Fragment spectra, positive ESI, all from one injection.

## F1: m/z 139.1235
30-100%	139.1234 [C8H15N2+ (precursor)]
5-30%	111.0919 [C6H11N2+ (C2H4 lost)]
0-5%	83.0605 [C4H7N2+ (C4H8 lost)] / 97.0764 [C5H9N2+ (C3H6 lost)] / 98.0970 [C6H12N+ (C2H3N lost)] / 110.0842
ID: The ion is C8H15N2+. Observed at 3.0 min. Energy setting: 30.

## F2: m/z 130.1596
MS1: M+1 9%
30-100%	88.1124 [C5H14N+ (C3H6 lost)] / 130.1596 [C8H20N+ (precursor)]
0-5%	74.0965 [C4H12N+ (C4H8 lost)]
ID: The ion is C8H20N+. Observed at 3.0 min. Energy setting: 30.

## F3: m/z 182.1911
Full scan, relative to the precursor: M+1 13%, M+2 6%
30-100%	182.1911 [C12H24N+ (precursor)]
5-30%	100.1123 [C6H14N+ (C6H10 lost)]
0-5%	83.0858 [C6H11+ (C6H13N lost)] / 98.0511 / 139.1231
ID: The ion is C12H24N+. Observed at 3.0 min. Energy setting: 30.

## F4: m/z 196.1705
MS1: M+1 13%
30-100%	196.1703 [C12H22NO+ (precursor)]
0-5%	81.0701 [C6H9+] / 84.0445 [C4H6NO+] / 95.0857 [C7H11+]
ID: The ion is C12H22NO+. Observed at 3.0 min. Energy setting: 30.

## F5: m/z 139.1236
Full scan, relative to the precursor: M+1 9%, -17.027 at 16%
30-100%	139.1235 [C8H15N2+ (precursor)]
5-30%	97.0763 [C5H9N2+ (C3H6 lost)] / 98.0965 [C6H12N+ (C2H3N lost)] / 110.0847 / 111.0920 [C6H11N2+ (C2H4 lost)]
0-5%	83.0606 [C4H7N2+ (C4H8 lost)]
ID: The ion is C8H15N2+. Observed at 3.0 min. Energy setting: 30.

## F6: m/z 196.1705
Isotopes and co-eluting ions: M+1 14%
30-100%	196.1703 [C12H22NO+ (precursor)]
0-5%	81.0703 [C6H9+] / 84.0449 [C4H6NO+] / 95.0858 [C7H11+]
ID: The ion is C12H22NO+. Observed at 3.0 min. Energy setting: 30.

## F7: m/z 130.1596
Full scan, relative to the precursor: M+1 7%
30-100%	88.1124 [C5H14N+ (C3H6 lost)] / 130.1596 [C8H20N+ (precursor)]
5-30%	74.0967 [C4H12N+ (C4H8 lost)]
ID: The ion is C8H20N+. Observed at 3.0 min. Energy setting: 30.

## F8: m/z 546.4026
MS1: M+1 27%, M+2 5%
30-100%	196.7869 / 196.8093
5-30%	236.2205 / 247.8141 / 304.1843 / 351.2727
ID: Not annotated. Observed at 3.0 min. Energy setting: 30.

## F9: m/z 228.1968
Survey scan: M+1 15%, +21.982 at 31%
30-100%	81.0701 [C6H9+] / 83.0858 [C6H11+] / 95.0859 [C7H11+] / 97.1016 [C7H13+] / 109.1016 [C8H13+] / 175.1487 [C13H19+ (2 H2O + NH3 lost)] / 193.1596 [C13H21O+ (H2O + NH3 lost)]
5-30%	85.0648 [C5H9O+] / 93.0702 [C7H9+] / 97.0652 [C6H9O+] / 105.0703 [C8H9+] / 107.0859 [C8H11+] / 111.0810 [C7H11O+] / 119.0859 [C9H11+] / 123.1171 [C9H15+] / 133.1018 [C10H13+ (C3H13NO2 lost)] / 135.1173 [C10H15+ (C3H11NO2 lost)] / 137.0967 / 147.1173 [C11H15+ (C2H11NO2 lost)] / 149.1330 [C11H17+ (C2H9NO2 lost)] / 151.1486 [C11H19+ (C2H7NO2 lost)] / 211.1697 [C13H23O2+ (NH3 lost)] / 228.1967 [C13H26NO2+ (precursor)]
0-5%	71.0495 [C4H7O+] / 91.0546 [C7H7+] / 99.0807 [C6H11O+] / 111.1173 [C8H15+] / 186.0595
ID: The ion is C13H26NO2+. Class: Fatty Acyls. Observed at 3.0 min. Energy setting: 30.

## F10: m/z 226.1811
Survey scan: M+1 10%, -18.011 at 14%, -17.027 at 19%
30-100%	81.0702 [C6H9+] / 93.0703 [C7H9+] / 95.0858 [C7H11+] / 107.0859 [C8H11+] / 131.0860 [C10H11+ (C3H13NO2 lost)] / 163.1486 [C12H19+ (CH5NO2 lost)] / 173.1332 [C13H17+ (2 H2O + NH3 lost)] / 191.1437 [C13H19O+ (H2O + NH3 lost)] / 209.1544 [C13H21O2+ (NH3 lost)] / 226.1809 [C13H24NO2+ (precursor)]
5-30%	79.0543 [C6H7+] / 83.0492 [C5H7O+] / 83.0859 [C6H11+] / 90.9771 / 91.0545 [C7H7+] / 97.0651 [C6H9O+] / 97.1015 [C7H13+] / 105.0701 [C8H9+] / 109.0651 / 109.1015 [C8H13+] / 111.0808 [C7H11O+] / 117.0706 [C9H9+] / 121.1017 [C9H13+] / 135.0811 / 145.1017 [C11H13+ (C2H11NO2 lost)] / 147.1175 [C11H15+ (C2H9NO2 lost)] / 149.1330 [C11H17+ (C2H7NO2 lost)] / 180.1756 [C12H22N+ (CH2O2 lost)] / 196.9751 / 208.1709 [C13H22NO+ (H2O lost)]
ID: Level 3: related to the [M+H-H2O]+ ion of Brassylic acid, O=C(O)CCCCCCCCCCCC(=O)O, with +HN -O (-0.9840 Da). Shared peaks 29, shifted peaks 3. Ion formula C13H24NO2+. Suggests O replaced by NH (such as acid to amide). Treat the relationship as a lead only. Observed at 3.0 min. Energy setting: 30.

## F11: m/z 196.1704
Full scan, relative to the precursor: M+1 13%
30-100%	196.1703 [C12H22NO+ (precursor)]
0-5%	81.0701 [C6H9+] / 84.0446 [C4H6NO+] / 95.0860 [C7H11+]
ID: The ion is C12H22NO+. Observed at 3.1 min. Energy setting: 30.

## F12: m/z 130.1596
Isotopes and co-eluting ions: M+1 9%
30-100%	88.1124 [C5H14N+ (C3H6 lost)] / 130.1596 [C8H20N+ (precursor)]
5-30%	74.0967 [C4H12N+ (C4H8 lost)]
ID: The ion is C8H20N+. Observed at 3.1 min. Energy setting: 30.

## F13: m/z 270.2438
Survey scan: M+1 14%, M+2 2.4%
30-100%	83.0859 [C6H11+] / 95.0859 [C7H11+] / 109.1016 [C8H13+] / 175.1488 [C13H19+ (C3H13NO2 lost)] / 193.1598 [C13H21O+ (C3H11NO lost)] / 211.1704 [C13H23O2+ (C3H9N lost)] / 228.1967 [C13H26NO2+ (C3H6 lost)]
5-30%	81.0701 [C6H9+] / 93.0705 [C7H9+] / 97.0654 [C6H9O+] / 97.1016 [C7H13+] / 111.0808 [C7H11O+] / 119.0860 [C9H11+] / 133.1018 [C10H13+] / 137.0969 [C9H13O+] / 147.1174 [C11H15+] / 151.1487 [C11H19+] / 198.1356 / 229.1813
0-5%	91.0542 [C7H7+] / 107.0857 [C8H11+] / 111.1174 [C8H15+] / 121.1019 [C9H13+] / 135.1177 [C10H15+] / 149.1333
ID: The ion is C16H32NO2+. Observed at 3.1 min. Energy setting: 30.

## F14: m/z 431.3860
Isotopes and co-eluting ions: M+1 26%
30-100%	81.0702 [C6H9+] / 83.0857 [C6H11+] / 95.0861 [C7H11+] / 188.0853 / 222.2223 [C15H28N+]
ID: Precursor ion composition C24H51N2O4+; no structure assigned. Observed at 3.1 min. Energy setting: 30.

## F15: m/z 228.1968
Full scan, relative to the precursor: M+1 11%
30-100%	81.0702 [C6H9+] / 83.0858 [C6H11+] / 95.0859 [C7H11+] / 97.1017 [C7H13+] / 109.1016 [C8H13+] / 175.1489 [C13H19+ (2 H2O + NH3 lost)] / 193.1596 [C13H21O+ (H2O + NH3 lost)]
5-30%	79.0544 [C6H7+] / 85.0649 [C5H9O+] / 93.0701 [C7H9+] / 97.0649 [C6H9O+] / 105.0702 [C8H9+] / 107.0857 [C8H11+] / 111.0810 [C7H11O+] / 119.0859 [C9H11+] / 123.0806 [C8H11O+] / 123.1169 [C9H15+] / 133.1013 [C10H13+ (C3H13NO2 lost)] / 135.1173 [C10H15+ (C3H11NO2 lost)] / 137.0964 / 141.0006 / 147.1170 [C11H15+ (C2H11NO2 lost)] / 149.1331 [C11H17+ (C2H9NO2 lost)] / 151.1487 [C11H19+ (C2H7NO2 lost)] / 186.0585 / 211.1698 [C13H23O2+ (NH3 lost)] / 228.1973 [C13H26NO2+ (precursor)]
ID: The ion is C13H26NO2+. Class: Fatty Acyls. Observed at 3.1 min. Energy setting: 30.

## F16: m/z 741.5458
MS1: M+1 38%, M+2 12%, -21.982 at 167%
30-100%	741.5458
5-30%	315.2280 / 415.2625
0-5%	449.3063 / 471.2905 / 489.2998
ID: Unassigned. Observed at 3.1 min. Energy setting: 30.

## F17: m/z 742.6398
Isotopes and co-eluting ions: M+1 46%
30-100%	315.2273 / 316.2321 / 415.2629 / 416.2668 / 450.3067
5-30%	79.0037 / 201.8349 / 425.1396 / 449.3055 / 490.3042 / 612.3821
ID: Unknown. Observed at 3.1 min. Energy setting: 30.

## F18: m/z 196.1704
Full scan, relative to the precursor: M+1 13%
30-100%	196.1703 [C12H22NO+ (precursor)]
0-5%	81.0701 [C6H9+] / 84.0448 [C4H6NO+] / 95.0860 [C7H11+]
ID: The ion is C12H22NO+. Observed at 3.1 min. Energy setting: 30.

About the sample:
Source: Homo sapiens
Acquired on: Thermo Q Exactive Plus Orbitrap
Study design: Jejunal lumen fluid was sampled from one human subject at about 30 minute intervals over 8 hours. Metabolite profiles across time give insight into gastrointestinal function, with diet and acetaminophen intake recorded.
Method: CSH, positive mode
Material: jejunum lumen supernatant
Time: time point 15
Sample metadata: factor: Time point 15
Study: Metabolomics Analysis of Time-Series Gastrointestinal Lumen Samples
